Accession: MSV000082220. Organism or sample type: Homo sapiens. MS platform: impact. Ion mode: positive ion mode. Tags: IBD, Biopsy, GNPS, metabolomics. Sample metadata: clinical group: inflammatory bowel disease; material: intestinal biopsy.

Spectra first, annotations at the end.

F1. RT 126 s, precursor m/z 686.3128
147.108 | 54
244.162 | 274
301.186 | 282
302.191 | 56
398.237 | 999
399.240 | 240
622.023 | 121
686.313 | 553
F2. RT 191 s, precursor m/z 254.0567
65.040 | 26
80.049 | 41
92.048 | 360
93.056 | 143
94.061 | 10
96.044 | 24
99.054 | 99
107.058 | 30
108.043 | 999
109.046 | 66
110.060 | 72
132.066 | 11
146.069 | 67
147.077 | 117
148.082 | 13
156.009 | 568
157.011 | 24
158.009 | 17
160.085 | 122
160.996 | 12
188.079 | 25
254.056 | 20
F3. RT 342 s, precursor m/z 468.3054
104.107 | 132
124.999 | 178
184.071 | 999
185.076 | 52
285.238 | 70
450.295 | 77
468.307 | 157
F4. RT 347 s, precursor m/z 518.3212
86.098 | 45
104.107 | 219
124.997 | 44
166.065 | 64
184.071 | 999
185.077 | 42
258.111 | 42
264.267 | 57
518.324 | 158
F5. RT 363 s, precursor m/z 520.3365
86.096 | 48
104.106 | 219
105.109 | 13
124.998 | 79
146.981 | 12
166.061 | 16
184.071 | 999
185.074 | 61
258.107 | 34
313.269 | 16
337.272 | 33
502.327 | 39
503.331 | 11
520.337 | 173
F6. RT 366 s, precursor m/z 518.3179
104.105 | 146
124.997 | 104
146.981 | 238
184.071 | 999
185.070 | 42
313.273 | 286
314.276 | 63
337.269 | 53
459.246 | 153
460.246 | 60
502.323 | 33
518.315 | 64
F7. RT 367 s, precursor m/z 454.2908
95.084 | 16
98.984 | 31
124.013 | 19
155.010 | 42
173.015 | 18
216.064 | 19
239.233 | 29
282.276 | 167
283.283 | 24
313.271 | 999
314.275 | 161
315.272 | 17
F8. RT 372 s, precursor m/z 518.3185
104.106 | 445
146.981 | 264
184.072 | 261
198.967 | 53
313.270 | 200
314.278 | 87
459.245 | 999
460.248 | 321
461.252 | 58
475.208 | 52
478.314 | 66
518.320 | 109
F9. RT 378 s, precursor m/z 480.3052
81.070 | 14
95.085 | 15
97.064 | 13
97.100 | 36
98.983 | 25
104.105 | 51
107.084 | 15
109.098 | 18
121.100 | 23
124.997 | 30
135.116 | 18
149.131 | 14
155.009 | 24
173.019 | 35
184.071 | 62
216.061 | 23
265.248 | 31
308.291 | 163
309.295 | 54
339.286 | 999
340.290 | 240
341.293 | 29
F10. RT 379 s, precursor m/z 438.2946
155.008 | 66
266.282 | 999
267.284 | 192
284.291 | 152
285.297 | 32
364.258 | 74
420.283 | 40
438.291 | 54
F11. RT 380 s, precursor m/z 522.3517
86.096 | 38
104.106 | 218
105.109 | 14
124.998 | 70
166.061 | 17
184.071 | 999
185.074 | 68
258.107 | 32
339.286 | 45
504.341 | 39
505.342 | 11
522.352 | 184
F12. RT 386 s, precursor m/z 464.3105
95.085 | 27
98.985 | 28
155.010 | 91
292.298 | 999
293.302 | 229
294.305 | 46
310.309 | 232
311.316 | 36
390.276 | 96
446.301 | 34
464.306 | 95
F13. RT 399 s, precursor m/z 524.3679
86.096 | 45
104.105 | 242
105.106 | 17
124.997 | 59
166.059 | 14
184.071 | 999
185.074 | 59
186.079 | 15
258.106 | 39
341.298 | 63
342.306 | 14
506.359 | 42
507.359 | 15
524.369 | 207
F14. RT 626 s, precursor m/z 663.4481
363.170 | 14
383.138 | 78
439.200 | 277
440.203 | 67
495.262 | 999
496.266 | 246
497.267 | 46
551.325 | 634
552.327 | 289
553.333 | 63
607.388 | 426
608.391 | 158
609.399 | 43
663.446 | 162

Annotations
F1 (686.3128): Ion C29H48N7O10S+, likely [M+H]+ of C29H47N7O10S; structure open. Class: Polypeptides.
Possible structures for C29H47N7O10S [M+H]+ (probability): CSCCC(NC(C)=O)C(=O)NC(CC(=O)O)C(=O)N1CCCC1C(=O)NCC(=O)N1CCCC1C(=O)NC(CCCCN)C(=O)O (in silico): 0.21; something else: 0.79
F2 (254.0567): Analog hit: Sulfamethylthiazole | Cc1csc(NS(=O)(=O)c2ccc(N)cc2)n1 | [M+H]+ | delta -15.9772 | +O -S. That gives C10H11N3O3S ([M+H]+). The formula is firmer than the structure.
Peak assignments: m/z 80.049 C5H6N+; m/z 92.048 C6H6N+; m/z 93.056 C6H7N+•; m/z 96.044 C5H6NO+; m/z 99.054 C4H7N2O+; m/z 108.043 C6H6NO+; m/z 110.060 C6H8NO+; m/z 156.009 C6H6NO2S+ loss of C4H6N2O; m/z 188.079 C10H10N3O+ loss of H2O2S; m/z 254.056 C10H12N3O3S+ (precursor)
F3 (468.3054): LPC 14:0, C22H46NO7P, [M+H]+; lysophosphatidylcholine by its class-specific fragments. Branching and the place of the chain on the backbone are not determined.
Peak assignments: m/z 124.999 C2H6O4P+; m/z 184.071 C5H15NO4P+; m/z 450.295 C22H45NO6P+ loss of H2O; m/z 468.307 C22H47NO7P+ (precursor)
F4 (518.3212): Level 3: LPC 18:3 | C26H48NO7P | [M+H]+.
Peak assignments: m/z 184.071 C5H15NO4P+; m/z 258.111 C15H16NO3+; m/z 264.267 C18H34N+; m/z 518.324 C26H49NO7P+ (precursor)
F5 (520.3365): Fragments are those of a lysophosphatidylcholine. Mass fits LPC 18:2, C26H50NO7P, as [M+H]+. The chain is known only by its carbons and double bonds.
Peak assignments: m/z 86.096 C5H12N+; m/z 104.106 C5H14NO+; m/z 124.998 C2H6O4P+; m/z 184.071 C5H15NO4P+; m/z 520.337 C26H51NO7P+ (precursor)
F6 (518.3179): Composition C24H50NNaO7P+; not identified further. Class: Glycerophospholipids.
Peak assignments: m/z 104.105 C5H14NO+; m/z 313.273 C22H35N+•; m/z 459.246 C21H41NaO7P+ loss of C3H9N; m/z 518.315 C24H50NNaO7P+ (precursor)
F7 (454.2908): lysophosphatidylethanolamine; LPE 16:0; C21H44NO7P; [M+H]+. The spectrum gives chain length, not branching or attachment site.
Peak assignments: m/z 282.276 C18H36NO+; m/z 313.271 C19H37O3+
F8 (518.3185): [M+Na]+ of LPC 16:0, C24H50NO7P.
Peak assignments: m/z 104.106 C5H14NO+; m/z 146.981 C2H5NaO4P+; m/z 313.270 C19H37O3+; m/z 459.245 C21H41NaO7P+ loss of C3H9N; m/z 518.320 C24H50NNaO7P+ (precursor)
F9 (480.3052): Composition C23H47NO7P+; not identified further. Class: Glycerophospholipids.
Peak assignments: m/z 104.105 C5H14NO+; m/z 184.071 C5H15NO4P+; m/z 308.291 C20H38NO+; m/z 339.286 C21H39O3+
F10 (438.2946): LPE O-16:1, C21H44NO6P, [M+H]+ (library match). Belongs to ether lysophosphatidylethanolamine.
Peak assignments: m/z 155.008 C3H8O5P+; m/z 266.282 C18H36N+; m/z 438.291 C21H45NO6P+ (precursor)
F11 (522.3517): Level 3: LPC 18:1 | C26H52NO7P | [M+H]+. Double-bond position and branching are not determined.
Peak assignments: m/z 104.106 C5H14NO+; m/z 124.998 C2H6O4P+; m/z 184.071 C5H15NO4P+; m/z 339.286 C21H39O3+; m/z 522.352 C26H53NO7P+ (precursor)
F12 (464.3105): Ion C23H47NO6P+, likely [M+H]+ of C23H46NO6P; structure open. Class: Glycerophospholipids.
Peak assignments: m/z 292.298 C20H38N+; m/z 310.309 C20H40NO+; m/z 464.306 C23H47NO6P+ (precursor)
Possible structures for C23H46NO6P [M+H]+ (probability): CCCCCC=CCC=CCCCCCCCCNCCOP(=O)(O)OCC(O)CO (in silico): 0.14; something else: 0.86
F13 (524.3679): Fragments are those of a lysophosphatidylcholine. Mass fits LPC 18:0, C26H54NO7P, as [M+H]+.
Peak assignments: m/z 86.096 C5H12N+; m/z 104.105 C5H14NO+; m/z 184.071 C5H15NO4P+; m/z 524.369 C26H55NO7P+ (precursor)
F14 (663.4481): Composition C42H64O4P+; not identified further. Class: Organic phosphoric acids and derivatives.
Peak assignments: m/z 383.138 C22H24O4P+; m/z 439.200 C26H32O4P+; m/z 495.262 C30H40O4P+; m/z 551.325 C34H48O4P+; m/z 609.399 C38H58O4P+ loss of C4H6; m/z 663.446 C42H64O4P+ (precursor)
